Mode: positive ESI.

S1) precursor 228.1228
70.0655 49 C4H8N+
72.0811 77 C4H10N+
84.0446 45 C4H6NO+
84.0809 40 C5H10N+
86.0966 61 C5H12N+
118.0863 31 C5H12NO2+
129.1024 28
182.1174 72 C10H16NO2+
183.1121 50
228.1224 100 precursor
Call: Composition C11H18NO4+; not identified further. Class: Carboxylic acids and derivatives. Eluted at 26 s.

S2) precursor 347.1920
72.0811 100 C4H10N+
84.0445 19 C4H6NO+
86.0965 97 C5H12N+
106.0499 23 C3H8NO3+
130.0499 33 C5H8NO3+
147.0764 50 C5H11N2O3+
171.1492 41 C9H19N2O+
173.1285 36 C8H17N2O2+
187.1441 61 C9H19N2O2+
215.1392 35 C10H19N2O3+
Call: C14H27N4O6+; most likely C14H26N4O6 as [M+H]+. No structure assigned. Eluted at 26 s.

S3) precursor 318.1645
72.0811 84 C4H10N+
84.0809 12 C5H10N+
86.0965 100 C5H12N+
130.0499 18 C5H8NO3+
143.1179 14 C7H15N2O+
147.0764 28 C5H11N2O3+
157.1337 40 C8H17N2O+
171.1492 27 C9H19N2O+
185.1285 14 C9H17N2O2+
201.1233 20 C9H17N2O3+
Call: C13H24N3O6+; most likely C13H23N3O6 as [M+H]+. No structure assigned. Eluted at 27 s.

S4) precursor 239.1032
84.0809 9 C5H10N+
123.0553 15 C6H7N2O+
136.0757 100 C8H10NO+ tyrosine immonium
137.0793 9
140.0683 9
165.0547 48 C9H9O3+
182.0812 65 C9H12NO3+
183.0846 8
193.0973 36 C10H13N2O2+
239.1023 7 precursor
Call: Level 2: Gly-Tyr | C11H14N2O4 | [M+H]+ | NCC(=O)NC(Cc1ccc(O)cc1)C(=O)O. Eluted at 29 s.

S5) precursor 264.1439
86.0965 25 C5H12N+
131.0577 18
132.1019 7 C6H14NO2+
182.1176 14 C10H16NO2+
200.1281 100 C10H18NO3+
201.1315 12
218.1389 25 C10H20NO4+
228.1231 41 C11H18NO4+
246.1335 89 C11H20NO5+
247.1367 13
Call: Level 3: related to the [M+H]+ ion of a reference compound, CC(C)CC(NC(C=O)C(O)C(O)C(O)CO)C(=O)O, with -CH2O (-30.0106 Da). Formula C11H21NO6, [M+H]+. Treat the relationship as a lead only. Eluted at 29 s.

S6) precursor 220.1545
60.0449 27 C2H6NO+
72.0811 20 C4H10N+
73.0844 6
86.0966 30 C5H12N+
132.1019 23 C6H14NO2+
146.0812 25 C6H12NO3+
173.1286 21
202.1438 100 C10H20NO3+
203.1474 14
220.1547 16 precursor
Call: C10H22NO4+; most likely C10H21NO4 as [M+H]+. No structure assigned. Eluted at 30 s.
Ranked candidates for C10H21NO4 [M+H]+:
- Miglustat, CCCCN1CC(O)C(O)C(O)C1CO: 0.11
- something else: 0.89

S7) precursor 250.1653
70.0655 6 C4H8N+
72.0811 7 C4H10N+
86.0966 16 C5H12N+
100.1121 6 C6H14N+
176.0919 11 C7H14NO4+
214.1437 9 C11H20NO3+
222.0440 12
232.1545 100 C11H22NO4+
233.1579 13
250.1650 10 precursor
Call: C11H24NO5+; most likely C11H23NO5 as [M+H]+. No structure assigned. Class: Organooxygen compounds. Eluted at 30 s.

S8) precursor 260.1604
83.0605 32 C4H7N2+
84.0445 31 C4H6NO+
86.0965 100 C5H12N+
129.0658 20 C5H9N2O2+
132.1018 24 C6H14NO2+
157.1336 30 C8H17N2O+
196.1444 19 C10H18N3O+
197.1284 56 C10H17N2O2+
242.1499 72 C11H20N3O3+
243.1337 25 C11H19N2O4+
Call: C11H22N3O4+; most likely C11H21N3O4 as [M+H]+. No structure assigned. Class: Carboxylic acids and derivatives. Eluted at 32 s.
Ranked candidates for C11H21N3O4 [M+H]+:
- Gln-Ile, CCC(C)C(NC(=O)C(N)CCC(N)=O)C(=O)O: 0.10
- Gln-Leu, CC(C)CC(NC(=O)C(N)CCC(N)=O)C(=O)O: 0.06
- something else: 0.84

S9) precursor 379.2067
72.0811 37 C4H10N+
150.0914 38 C9H12NO+
196.0967 15 C10H14NO3+
216.1232 19 C10H18NO4+
246.1336 18 C11H20NO5+
282.1059 13
295.1647 100 C15H23N2O4+
296.1680 18
325.1758 13 C16H25N2O5+
343.1865 26 C16H27N2O6+
Call: C16H31N2O8+; most likely C16H30N2O8 as [M+H]+. No structure assigned. Class: Carboxylic acids and derivatives. Eluted at 32 s.
Ranked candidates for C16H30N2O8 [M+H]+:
- CC(C)C(NC(=O)C(NCC(=O)C(O)C(O)C(O)CO)C(C)C)C(=O)O (in silico): 0.12
- CC(C)C(NC(=O)C(NCC1(O)OC(CO)C(O)C1O)C(C)C)C(=O)O (in silico): 0.04
- something else: 0.84

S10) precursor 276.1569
60.0449 8 C2H6NO+
70.0655 9 C4H8N+
72.0811 7 C4H10N+
84.0810 8 C5H10N+
86.0966 50 C5H12N+
87.0554 10 C3H7N2O+
158.1373 7
173.1286 100 C8H17N2O2+
174.1320 10
201.1234 18 C9H17N2O3+
Call: C11H22N3O5+; most likely C11H21N3O5 as [M+H]+. No structure assigned. Eluted at 32 s.

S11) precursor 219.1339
60.0448 100 C2H6NO+
72.0811 10 C4H10N+
86.0965 81 C5H12N+
87.0554 9 C3H7N2O+
132.1019 90 C6H14NO2+
146.0811 31
173.1285 81 C8H17N2O2+
174.1320 8
202.1437 97
219.1340 19 precursor
Call: Serylleucine, C9H18N2O4, [M+H]+, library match (level 2). SMILES CC(C)CC(NC(=O)C(N)CO)C(=O)O Ambiguous: Ser-Ile (CCC(C)C(NC(=O)C(N)CO)C(=O)O) fits too. Eluted at 33 s.

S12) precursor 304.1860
70.0655 10 C4H8N+
86.0966 100 C5H12N+
120.0656 8
143.1179 26 C7H15N2O+
157.1337 62 C8H17N2O+
185.1286 19 C9H17N2O2+
187.1442 26 C9H19N2O2+
200.1396 10 C9H18N3O2+
201.1234 9 C9H17N2O3+
215.1392 8 C10H19N2O3+
Call: C13H26N3O5+; most likely C13H25N3O5 as [M+H]+. No structure assigned. Class: Polypeptides. Eluted at 33 s.
Ranked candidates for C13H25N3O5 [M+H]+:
- Ile-Ala-Thr, CCC(C)C(N)C(=O)NC(C)C(=O)NC(C(=O)O)C(C)O: 0.24
- Leu-Ala-Thr, CC(C)CC(N)C(=O)NC(C)C(=O)NC(C(=O)O)C(C)O: 0.06
- something else: 0.70

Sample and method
Organism: Mus musculus
Acquired on: Q Exactive
Preparation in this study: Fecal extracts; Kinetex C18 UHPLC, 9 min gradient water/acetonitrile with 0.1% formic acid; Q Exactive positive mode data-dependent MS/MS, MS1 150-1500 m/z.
Material: feces
Strain: C57BL/6N
Method: C18 UHPLC, Q Exactive, positive mode
Title: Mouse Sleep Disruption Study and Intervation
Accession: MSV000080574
